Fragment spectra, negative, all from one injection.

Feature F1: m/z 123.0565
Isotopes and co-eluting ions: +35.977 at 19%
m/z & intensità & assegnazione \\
40.0195 & 13 & C2H2N- loss of C4H5NO \\
41.0146 & 20 &  \\
58.0301 & 25 & C2H4NO- loss of C4H3N \\
64.0195 & 16 & C4H2N- loss of C2H5NO \\
81.0460 & 79 & C4H5N2- loss of C2H2O \\
82.0300 & 26 & C4H4NO- loss of C2H3N \\
123.0566 & 100 & precursor \\
Annotation: The ion is C6H7N2O-. Elutes at 0.1 min. CE 77.

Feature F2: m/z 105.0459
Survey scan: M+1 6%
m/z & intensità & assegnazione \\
40.0194 & 8 & C2H2N- loss of C4H3N \\
41.0146 & 6 &  \\
64.0194 & 16 & C4H2N- loss of C2H3N \\
105.0460 & 100 & precursor \\
Annotation: The ion is C6H5N2-. Elutes at 0.3 min. CE 77.

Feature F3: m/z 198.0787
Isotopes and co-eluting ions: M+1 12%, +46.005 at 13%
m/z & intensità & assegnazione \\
55.9550 & 45 &  \\
65.0147 & 65 & C3HN2- loss of C7H7N3 \\
79.9485 & 54 &  \\
107.0370 & 52 & C4H3N4- loss of C6H5N \\
129.0474 & 42 &  \\
156.0576 & 84 & C9H6N3- loss of CH2N2 \\
157.0524 & 56 & C8H5N4- loss of C2H3N \\
158.0601 & 45 & C8H6N4-• \\
171.0679 & 100 & C9H7N4- loss of HCN \\
179.9853 & 60 &  \\
Annotation: Likely formula C10H9N5 ([M-H]-, ion C10H8N5-). Elutes at 0.4 min. CE 77.

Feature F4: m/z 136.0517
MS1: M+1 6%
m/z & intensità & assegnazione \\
41.0148 & 52 &  \\
41.9986 & 77 & CNO- loss of C5H6N2 \\
67.0305 & 71 & C3H3N2- loss of C3H3NO \\
81.0342 & 60 & C5H5O- loss of CHN3 \\
106.0411 & 49 & C5H4N3- loss of CH2O \\
109.0420 & 58 &  \\
136.0518 & 100 & precursor \\
Annotation: The ion is C6H6N3O-. Elutes at 0.4 min. CE 77.

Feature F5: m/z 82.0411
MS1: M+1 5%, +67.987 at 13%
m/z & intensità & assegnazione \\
40.0193 & 46 & C2H2N- loss of CH2N2 \\
41.0145 & 100 &  \\
66.0099 & 31 &  \\
82.0411 & 74 & precursor \\
Annotation: The ion is C3H4N3-. Elutes at 0.4 min. CE 77.

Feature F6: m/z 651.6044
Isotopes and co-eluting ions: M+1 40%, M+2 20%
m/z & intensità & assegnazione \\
282.2806 & 12 & C18H36NO- \\
325.3226 & 85 & C20H41N2O- \\
591.5831 & 100 & C38H75N2O2- loss of C2H4O2 \\
Annotation: The ion is C40H79N2O4-. Likely class: Fatty Acyls. Elutes at 0.7 min. CE 77.

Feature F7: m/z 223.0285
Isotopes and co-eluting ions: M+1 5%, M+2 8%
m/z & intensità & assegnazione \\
59.9674 & 14 &  \\
74.9908 & 26 & C2H3OS- loss of C5H8O5 \\
93.0015 & 3 & C2H5O2S- loss of C5H6O4 \\
149.0097 & 5 & C4H5O6- loss of C3H6S \\
206.9966 & 4 & C6H7O6S- loss of CH4 \\
223.0285 & 100 & precursor \\
Annotation: The ion is best explained as C7H11O6S-. Elutes at 0.7 min. CE 77.

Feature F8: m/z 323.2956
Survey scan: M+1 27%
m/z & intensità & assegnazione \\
72.0158 & 1 &  \\
83.0506 & 1 & C5H7O- \\
98.9562 & 1 &  \\
189.0518 & 1 &  \\
279.2702 & 3 & C19H35O- loss of C2H4O \\
323.2961 & 100 & precursor \\
Annotation: Likely formula C21H40O2 ([M-H]-, ion C21H39O2-). Elutes at 0.7 min. CE 77.

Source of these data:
Source: Escherichia coli
Mass spectrometer: Thermo Orbitrap Exploris 240
This injection: strain: clinical isolate; time: 0 h; material: bacterial cell pellet; dose: 4x MIC
Dataset: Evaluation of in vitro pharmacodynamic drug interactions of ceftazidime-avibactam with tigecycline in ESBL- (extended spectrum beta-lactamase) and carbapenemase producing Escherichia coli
